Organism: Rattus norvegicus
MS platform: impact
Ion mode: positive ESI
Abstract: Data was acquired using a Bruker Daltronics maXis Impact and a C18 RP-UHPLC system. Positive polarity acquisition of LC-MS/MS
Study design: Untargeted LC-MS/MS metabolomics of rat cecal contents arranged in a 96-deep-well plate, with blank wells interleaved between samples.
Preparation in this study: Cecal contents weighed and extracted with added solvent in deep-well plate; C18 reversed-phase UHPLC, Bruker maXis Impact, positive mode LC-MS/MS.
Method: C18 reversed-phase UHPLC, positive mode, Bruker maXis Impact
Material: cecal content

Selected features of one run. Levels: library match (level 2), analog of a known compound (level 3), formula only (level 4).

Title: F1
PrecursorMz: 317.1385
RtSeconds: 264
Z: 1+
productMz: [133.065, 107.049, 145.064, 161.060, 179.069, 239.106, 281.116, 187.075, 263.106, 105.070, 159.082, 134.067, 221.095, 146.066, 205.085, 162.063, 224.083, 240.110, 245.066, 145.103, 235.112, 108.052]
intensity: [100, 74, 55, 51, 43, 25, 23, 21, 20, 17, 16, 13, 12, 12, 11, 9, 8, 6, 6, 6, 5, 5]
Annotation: Ion formula C18H21O5+; adduct and structure open.
Peaks:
105.070 = C8H9+
107.049 = C7H7O+
133.065 = C9H9O+
145.064 = C10H9O+
161.060 = C10H9O2+
179.069 = C10H11O3+
187.075 = C12H11O2+
205.085 = C12H13O3+
221.095 = C16H13O+
235.112 = C17H15O+
239.106 = C16H15O2+
263.106 = C18H15O2+
281.116 = C18H17O3+

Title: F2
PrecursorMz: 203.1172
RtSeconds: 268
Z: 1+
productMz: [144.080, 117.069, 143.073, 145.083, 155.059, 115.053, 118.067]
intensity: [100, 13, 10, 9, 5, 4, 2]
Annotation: [M+H]+ of N-Acetyltryptamine (C12H14N2O); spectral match. CC(=O)NCCc1c[nH]c2ccccc12.
Peaks:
115.053 = C9H7+
117.069 = C9H9+
143.073 = C10H9N+•
144.080 = C10H10N+ (piece *CCc1c[nH]c2ccccc12)
155.059 = C10H7N2+

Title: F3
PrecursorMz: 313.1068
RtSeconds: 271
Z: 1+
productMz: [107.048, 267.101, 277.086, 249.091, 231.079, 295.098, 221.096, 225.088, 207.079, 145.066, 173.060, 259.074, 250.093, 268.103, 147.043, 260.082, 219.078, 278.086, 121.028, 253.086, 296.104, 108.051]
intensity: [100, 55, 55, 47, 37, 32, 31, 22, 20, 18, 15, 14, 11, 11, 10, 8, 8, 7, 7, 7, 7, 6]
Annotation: Likely formula C18H16O5 ([M+H]+, ion C18H17O5+).
Peaks:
107.048 = C7H7O+
121.028 = C7H5O2+
147.043 = C9H7O2+
173.060 = C11H9O2+
207.079 = C15H11O+
221.096 = C16H13O+
231.079 = C17H11O+
249.091 = C17H13O2+
253.086 = C16H13O3+
259.074 = C18H11O2+
267.101 = C17H15O3+
277.086 = C18H13O3+

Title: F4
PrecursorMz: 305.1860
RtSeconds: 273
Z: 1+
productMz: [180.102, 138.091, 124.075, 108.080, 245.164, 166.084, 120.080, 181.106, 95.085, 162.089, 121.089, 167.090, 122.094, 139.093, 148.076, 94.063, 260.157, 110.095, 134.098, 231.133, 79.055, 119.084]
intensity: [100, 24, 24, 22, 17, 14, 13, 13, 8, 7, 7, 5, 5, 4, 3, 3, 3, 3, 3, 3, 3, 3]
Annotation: Ion formula C17H25N2O3+; adduct and structure open.
Peaks:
95.085 = C7H11+
108.080 = C7H10N+
120.080 = C8H10N+
124.075 = C7H10NO+
138.091 = C8H12NO+
180.102 = C10H14NO2+
245.164 = C15H21N2O+

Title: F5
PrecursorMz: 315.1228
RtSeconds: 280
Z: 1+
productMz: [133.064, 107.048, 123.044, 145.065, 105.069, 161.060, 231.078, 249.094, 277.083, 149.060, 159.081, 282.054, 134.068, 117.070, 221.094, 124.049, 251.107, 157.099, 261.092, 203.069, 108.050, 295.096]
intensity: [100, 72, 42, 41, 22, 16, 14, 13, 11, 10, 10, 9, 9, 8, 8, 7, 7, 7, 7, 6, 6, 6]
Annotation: Likely formula C18H18O5 ([M+H]+, ion C18H19O5+). Likely class: Furanoid lignans.
Structure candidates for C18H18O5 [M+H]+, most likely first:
5-Hydroxyenterolactone, O=C1OCC(Cc2cccc(O)c2)C1Cc1cc(O)cc(O)c1 (0.21)
4'-Hydroxyenterolactone, O=C1OCC(Cc2ccc(O)c(O)c2)C1Cc1cccc(O)c1 (0.10)
4-Hydroxyenterolactone, O=C1OCC(Cc2cccc(O)c2)C1Cc1ccc(O)c(O)c1 (0.08)
2-Hydroxyenterolactone, O=C1OCC(Cc2cccc(O)c2)C1Cc1cccc(O)c1O (0.04)
6-Hydroxyenterolactone, O=C1OCC(Cc2cccc(O)c2)C1Cc1cc(O)ccc1O (0.04)
something else (0.53)
Peaks:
105.069 = C8H9+
107.048 = C7H7O+
117.070 = C9H9+
123.044 = C7H7O2+
133.064 = C9H9O+
145.065 = C10H9O+
149.060 = C9H9O2+
161.060 = C10H9O2+
203.069 = C12H11O3+
221.094 = C16H13O+
251.107 = C17H15O2+

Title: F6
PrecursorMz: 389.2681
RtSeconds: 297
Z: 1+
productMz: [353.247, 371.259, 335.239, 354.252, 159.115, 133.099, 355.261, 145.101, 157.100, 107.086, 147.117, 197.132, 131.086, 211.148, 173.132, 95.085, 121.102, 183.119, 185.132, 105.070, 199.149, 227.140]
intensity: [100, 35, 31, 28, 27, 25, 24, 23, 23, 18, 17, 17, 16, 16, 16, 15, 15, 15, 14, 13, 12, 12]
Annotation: C24H40O6, seen as [M+H-2H2O]+. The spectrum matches 3alpha,6beta,7beta,12alpha-Tetrahydroxy-5beta-cholan-24-oic Acid, CC(CCC(=O)O)C1CCC2C3C(O)C(O)C4CC(O)CCC4(C)C3CC(O)C12C (MSI level 2).
Peaks:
95.085 = C7H11+
105.070 = C8H9+
107.086 = C8H11+
121.102 = C9H13+
131.086 = C10H11+
145.101 = C11H13+
147.117 = C11H15+
157.100 = C12H13+
159.115 = C12H15+
173.132 = C13H17+
185.132 = C14H17+
197.132 = C15H17+
211.148 = C16H19+
353.247 = C24H33O2+

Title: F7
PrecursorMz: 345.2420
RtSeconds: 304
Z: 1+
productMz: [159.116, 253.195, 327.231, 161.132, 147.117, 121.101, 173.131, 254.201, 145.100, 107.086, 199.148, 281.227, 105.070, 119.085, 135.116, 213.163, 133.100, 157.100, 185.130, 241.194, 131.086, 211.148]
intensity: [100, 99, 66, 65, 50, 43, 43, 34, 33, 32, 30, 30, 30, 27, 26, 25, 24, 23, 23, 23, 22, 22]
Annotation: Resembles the [M+H-2H2O]+ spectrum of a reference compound (CC(CCC(=O)O)C1CCC2C3C(O)C(C)C4CC(O)CCC4(C)C3CC(O)C12C, m/z 387.2894); the precursor differs by -C3H6. 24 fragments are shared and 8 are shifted. That gives C22H33O3+. The formula is firmer than the structure.
Peaks:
105.070 = C8H9+
107.086 = C8H11+
119.085 = C9H11+
121.101 = C9H13+
131.086 = C10H11+
135.116 = C10H15+
145.100 = C11H13+
147.117 = C11H15+
157.100 = C12H13+
159.116 = C12H15+
161.132 = C12H17+
173.131 = C13H17+
199.148 = C15H19+
211.148 = C16H19+
213.163 = C16H21+
241.194 = C18H25+
327.231 = C22H31O2+

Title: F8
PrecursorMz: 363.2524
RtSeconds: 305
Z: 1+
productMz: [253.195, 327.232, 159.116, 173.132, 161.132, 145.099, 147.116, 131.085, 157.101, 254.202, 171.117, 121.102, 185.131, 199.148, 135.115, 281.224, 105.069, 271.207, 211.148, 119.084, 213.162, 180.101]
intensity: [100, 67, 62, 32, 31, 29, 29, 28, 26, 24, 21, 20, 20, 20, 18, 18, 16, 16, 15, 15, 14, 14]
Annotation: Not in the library, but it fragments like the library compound (CC(C=CC(=O)O)C1CCC2C3C(O)CC4CC(O)CCC4(C)C3CCC12C) offset by -28.0313 = -C2H4. 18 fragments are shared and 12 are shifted. So [M+H]+ of C22H34O4. The link is tentative.
Peaks:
105.069 = C8H9+
119.084 = C9H11+
131.085 = C10H11+
147.116 = C11H15+
157.101 = C12H13+
159.116 = C12H15+
161.132 = C12H17+
171.117 = C13H15+
173.132 = C13H17+
185.131 = C14H17+
199.148 = C15H19+
213.162 = C16H21+
253.195 = C19H25+
254.202 = C19H26+•
327.232 = C22H31O2+

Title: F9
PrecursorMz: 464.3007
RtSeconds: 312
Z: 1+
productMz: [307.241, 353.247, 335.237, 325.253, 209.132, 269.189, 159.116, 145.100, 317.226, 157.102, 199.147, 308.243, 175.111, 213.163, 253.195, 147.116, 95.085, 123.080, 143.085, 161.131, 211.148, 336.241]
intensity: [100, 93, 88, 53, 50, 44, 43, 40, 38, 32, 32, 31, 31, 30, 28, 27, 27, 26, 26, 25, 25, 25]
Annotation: Ion formula C26H42NO6+; adduct and structure open. Likely class: Steroids and steroid derivatives.
Peaks:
95.085 = C7H11+
123.080 = C8H11O+
143.085 = C11H11+
145.100 = C11H13+
147.116 = C11H15+
157.102 = C12H13+
159.116 = C12H15+
161.131 = C12H17+
175.111 = C12H15O+
199.147 = C15H19+
209.132 = C16H17+
211.148 = C16H19+
213.163 = C16H21+
253.195 = C19H25+
269.189 = C19H25O+
307.241 = C23H31+
317.226 = C24H29+
325.253 = C23H33O+
335.237 = C24H31O+
353.247 = C24H33O2+

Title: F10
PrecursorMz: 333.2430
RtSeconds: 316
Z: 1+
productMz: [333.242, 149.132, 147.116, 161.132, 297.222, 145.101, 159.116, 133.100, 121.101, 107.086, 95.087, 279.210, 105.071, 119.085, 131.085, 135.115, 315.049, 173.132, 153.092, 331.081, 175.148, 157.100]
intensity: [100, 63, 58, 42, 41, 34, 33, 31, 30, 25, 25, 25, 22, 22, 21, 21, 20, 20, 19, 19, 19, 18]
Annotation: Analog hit: a known compound | CC(CCC(=O)O)C1CCC2C3C(O)CC4CC(=O)CCC4(C)C3CCC12C | [M+H]+ | delta -58.0419 | -C3H6O. 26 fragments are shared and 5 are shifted. That gives C21H32O3 ([M+H]+). The formula is firmer than the structure.
Peaks:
107.086 = C8H11+
119.085 = C9H11+
121.101 = C9H13+
131.085 = C10H11+
133.100 = C10H13+
135.115 = C10H15+
145.101 = C11H13+
147.116 = C11H15+
149.132 = C11H17+
157.100 = C12H13+
159.116 = C12H15+
161.132 = C12H17+
173.132 = C13H17+
175.148 = C13H19+
279.210 = C21H27+
333.242 = C21H33O3+ precursor

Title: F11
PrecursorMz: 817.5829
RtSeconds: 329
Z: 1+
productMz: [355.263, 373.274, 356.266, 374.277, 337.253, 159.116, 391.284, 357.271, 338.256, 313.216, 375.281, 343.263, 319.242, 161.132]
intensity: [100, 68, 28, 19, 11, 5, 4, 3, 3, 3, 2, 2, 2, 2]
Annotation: Ion formula C48H81O10+; adduct and structure open. Likely class: Steroids and steroid derivatives.
Structure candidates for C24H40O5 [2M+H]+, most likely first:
cholic acid, CC(CCC(=O)O)C1CCC2C3C(O)CC4CC(O)CCC4(C)C3CC(O)C12C (0.30)
something else (0.70)
Peaks:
159.116 = C12H15+
337.253 = C24H33O+
355.263 = C24H35O2+
373.274 = C24H37O3+
391.284 = C24H39O4+

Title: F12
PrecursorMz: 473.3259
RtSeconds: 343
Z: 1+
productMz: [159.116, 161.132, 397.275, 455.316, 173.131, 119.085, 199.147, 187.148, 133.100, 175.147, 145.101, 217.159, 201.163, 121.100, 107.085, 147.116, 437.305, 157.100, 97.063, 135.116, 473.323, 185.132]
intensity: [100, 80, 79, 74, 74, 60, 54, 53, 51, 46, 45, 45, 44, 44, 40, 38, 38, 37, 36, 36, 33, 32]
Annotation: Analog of ilexgeninA (CC1CCC2(C(=O)O)CCC3(C)C(=CCC4C5(C)CCC(O)C(C)(C(=O)O)C5CCC43C)C2C1(C)O); mass difference -30.0106, -CH2O. 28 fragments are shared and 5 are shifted. That gives C29H44O5 ([M+H]+). The formula is firmer than the structure.
Peaks:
107.085 = C8H11+
119.085 = C9H11+
121.100 = C9H13+
133.100 = C10H13+
135.116 = C10H15+
145.101 = C11H13+
147.116 = C11H15+
157.100 = C12H13+
159.116 = C12H15+
161.132 = C12H17+
173.131 = C13H17+
175.147 = C13H19+
185.132 = C14H17+
187.148 = C14H19+
199.147 = C15H19+
201.163 = C15H21+
217.159 = C15H21O+
437.305 = C29H41O3+
455.316 = C29H43O4+
473.323 = C29H45O5+ precursor

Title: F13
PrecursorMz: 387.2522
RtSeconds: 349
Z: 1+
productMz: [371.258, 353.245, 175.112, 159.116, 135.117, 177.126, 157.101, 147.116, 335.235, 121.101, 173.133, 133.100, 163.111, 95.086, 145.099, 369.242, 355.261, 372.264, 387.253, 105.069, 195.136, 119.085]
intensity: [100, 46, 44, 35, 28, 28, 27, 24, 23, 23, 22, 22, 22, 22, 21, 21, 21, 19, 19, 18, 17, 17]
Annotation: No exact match. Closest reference: a known compound, CC(CCC(=O)O)C1CCC2C3CC(=O)C4CC(=O)CCC4(C)C3CCC12C ([M+H]+ 389.2686), shifted by -2.0157 (-H2). (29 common, 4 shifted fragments) Likely C24H34O4, observed as [M+H]+. The link is tentative.
Peaks:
95.086 = C7H11+
105.069 = C8H9+
119.085 = C9H11+
121.101 = C9H13+
133.100 = C10H13+
135.117 = C10H15+
147.116 = C11H15+
157.101 = C12H13+
159.116 = C12H15+
163.111 = C11H15O+
173.133 = C13H17+
175.112 = C12H15O+
177.126 = C12H17O+
369.242 = C24H33O3+
387.253 = C24H35O4+ precursor

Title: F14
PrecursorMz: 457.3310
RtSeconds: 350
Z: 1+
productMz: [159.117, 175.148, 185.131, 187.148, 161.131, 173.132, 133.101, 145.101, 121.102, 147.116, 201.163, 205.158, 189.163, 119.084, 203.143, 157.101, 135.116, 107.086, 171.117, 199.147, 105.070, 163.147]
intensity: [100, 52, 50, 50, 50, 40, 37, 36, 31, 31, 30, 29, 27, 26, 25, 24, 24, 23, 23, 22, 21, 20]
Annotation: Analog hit: Dumortierigenin | CC1(C)CC(O)C23CC(OC2=O)C2(C)C(=CCC4C5(C)CCC(O)C(C)(C)C5CCC42C)C3C1 | [M+H]+ | delta -14.0157 | -CH2. (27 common, 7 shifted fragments) Likely C29H44O4, observed as [M+H]+. Probably one CH2 fewer (demethylated form or lower homolog); the site is not known. Treat the relationship as a lead only.
Peaks:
105.070 = C8H9+
107.086 = C8H11+
119.084 = C9H11+
121.102 = C9H13+
133.101 = C10H13+
135.116 = C10H15+
145.101 = C11H13+
147.116 = C11H15+
157.101 = C12H13+
159.117 = C12H15+
161.131 = C12H17+
163.147 = C12H19+
171.117 = C13H15+
173.132 = C13H17+
175.148 = C13H19+
185.131 = C14H17+
187.148 = C14H19+
189.163 = C14H21+
199.147 = C15H19+
201.163 = C15H21+
203.143 = C14H19O+

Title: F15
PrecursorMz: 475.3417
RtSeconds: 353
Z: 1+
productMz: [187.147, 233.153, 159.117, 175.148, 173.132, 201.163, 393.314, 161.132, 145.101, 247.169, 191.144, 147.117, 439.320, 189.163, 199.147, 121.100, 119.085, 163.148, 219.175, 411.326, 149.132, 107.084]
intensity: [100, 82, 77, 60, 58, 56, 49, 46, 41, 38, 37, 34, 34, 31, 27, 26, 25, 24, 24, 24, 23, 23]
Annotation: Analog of ilexgeninA (CC1CCC2(C(=O)O)CCC3(C)C(=CCC4C5(C)CCC(O)C(C)(C(=O)O)C5CCC43C)C2C1(C)O); mass difference -27.9949, -CO. 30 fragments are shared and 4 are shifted. Formula C29H46O5, [M+H]+. The scaffold is a hypothesis.
Peaks:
107.084 = C8H11+
119.085 = C9H11+
121.100 = C9H13+
145.101 = C11H13+
147.117 = C11H15+
149.132 = C11H17+
159.117 = C12H15+
161.132 = C12H17+
163.148 = C12H19+
173.132 = C13H17+
175.148 = C13H19+
187.147 = C14H19+
189.163 = C14H21+
199.147 = C15H19+
201.163 = C15H21+
247.169 = C16H23O2+
393.314 = C28H41O+
411.326 = C28H43O2+
439.320 = C29H43O3+

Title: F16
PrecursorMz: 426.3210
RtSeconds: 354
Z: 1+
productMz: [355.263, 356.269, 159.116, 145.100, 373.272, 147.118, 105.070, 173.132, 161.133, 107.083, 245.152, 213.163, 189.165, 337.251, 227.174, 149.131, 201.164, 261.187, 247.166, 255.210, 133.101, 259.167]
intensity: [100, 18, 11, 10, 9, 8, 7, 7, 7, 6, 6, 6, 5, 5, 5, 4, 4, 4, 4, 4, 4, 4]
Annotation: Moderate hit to cholic acid, CC(CCC(=O)O)C1CCC2C3C(O)CC4CC(O)CCC4(C)C3CC(O)C12C; C24H40O5 as [M+NH4]+. The formula is firmer than the structure. Belongs to Steroids and steroid derivatives.
Peaks:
105.070 = C8H9+
133.101 = C10H13+
145.100 = C11H13+
159.116 = C12H15+
161.133 = C12H17+
173.132 = C13H17+
213.163 = C16H21+
337.251 = C24H33O+
355.263 = C24H35O2+
373.272 = C24H37O3+

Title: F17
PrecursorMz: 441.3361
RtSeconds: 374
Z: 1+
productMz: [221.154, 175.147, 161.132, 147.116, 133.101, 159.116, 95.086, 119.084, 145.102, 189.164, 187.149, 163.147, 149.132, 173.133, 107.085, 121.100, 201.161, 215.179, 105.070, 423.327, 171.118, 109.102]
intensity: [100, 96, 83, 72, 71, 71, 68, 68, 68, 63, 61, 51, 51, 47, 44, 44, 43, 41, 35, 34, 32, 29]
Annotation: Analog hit: 24-oxocholesterol (LMST01010133) | CC(C)C(=O)CCC(C)C1CCC2C3CC=C4CC(O)CCC4(C)C3CCC12C | [M+H-H2O]+ | delta +58.0055 | +C2H2O2. (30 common, 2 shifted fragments) That gives C29H45O3+. The formula is firmer than the structure.
Peaks:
95.086 = C7H11+
105.070 = C8H9+
107.085 = C8H11+
109.102 = C8H13+
119.084 = C9H11+
121.100 = C9H13+
133.101 = C10H13+
147.116 = C11H15+
149.132 = C11H17+
159.116 = C12H15+
161.132 = C12H17+
163.147 = C12H19+
175.147 = C13H19+
189.164 = C14H21+
215.179 = C16H23+
221.154 = C14H21O2+
423.327 = C29H43O2+

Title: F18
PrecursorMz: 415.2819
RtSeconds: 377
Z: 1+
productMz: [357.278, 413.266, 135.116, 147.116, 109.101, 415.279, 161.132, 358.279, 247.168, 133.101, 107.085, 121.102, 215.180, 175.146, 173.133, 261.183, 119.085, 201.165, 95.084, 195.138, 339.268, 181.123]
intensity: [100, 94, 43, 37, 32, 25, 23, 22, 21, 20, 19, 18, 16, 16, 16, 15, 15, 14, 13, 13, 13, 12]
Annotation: [M+Na]+ of C24H40O4: Deoxycholic acid, CC(CCC(=O)O)C1CCC2C3CCC4CC(O)CCC4(C)C3CC(O)C12C, or an isomer much like it. Likely class: Steroids and steroid derivatives.
Structure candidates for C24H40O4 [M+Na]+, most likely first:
Deoxycholic acid, CC(CCC(=O)O)C1CCC2C3CCC4CC(O)CCC4(C)C3CC(O)C12C (0.45)
CC(CCC(=O)O)C1CCC2C3CCC4CC(O)CCC4(C)C3C(O)CC12C (0.06)
ChenoDeoxyCholic acid, CC(CCC(=O)O)C1CCC2C3C(O)CC4CC(O)CCC4(C)C3CCC12C (0.05)
CC(CCC(=O)O)C1CC(O)C2C3CCC4CC(O)CCC4(C)C3CCC12C (0.03)
Avideoxycholic acid, CC(CCC(=O)O)C1C(O)CC2C3CCC4CC(O)CCC4(C)C3CCC21C (0.03)
something else (0.38)
Peaks:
95.084 = C7H11+
107.085 = C8H11+
109.101 = C8H13+
119.085 = C9H11+
133.101 = C10H13+
135.116 = C10H15+
147.116 = C11H15+
161.132 = C12H17+
173.133 = C13H17+
195.138 = C12H19O2+
247.168 = C16H23O2+
339.268 = C24H35O+
357.278 = C24H37O2+
415.279 = C24H40NaO4+ precursor

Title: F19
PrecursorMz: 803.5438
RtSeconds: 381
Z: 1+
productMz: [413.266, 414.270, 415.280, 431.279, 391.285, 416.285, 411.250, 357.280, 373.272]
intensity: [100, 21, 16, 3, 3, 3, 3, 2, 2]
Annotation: Ion formula C48H76NaO8+; adduct and structure open. Likely class: Steroids and steroid derivatives.
Peaks:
415.280 = C24H40NaO4+

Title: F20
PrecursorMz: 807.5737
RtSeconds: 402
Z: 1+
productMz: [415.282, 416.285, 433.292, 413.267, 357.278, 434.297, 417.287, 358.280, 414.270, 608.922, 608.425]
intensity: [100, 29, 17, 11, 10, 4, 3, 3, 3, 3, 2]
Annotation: Ion formula C48H80NaO8+; adduct and structure open. Likely class: Steroids and steroid derivatives.
Peaks:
357.278 = C24H37O2+
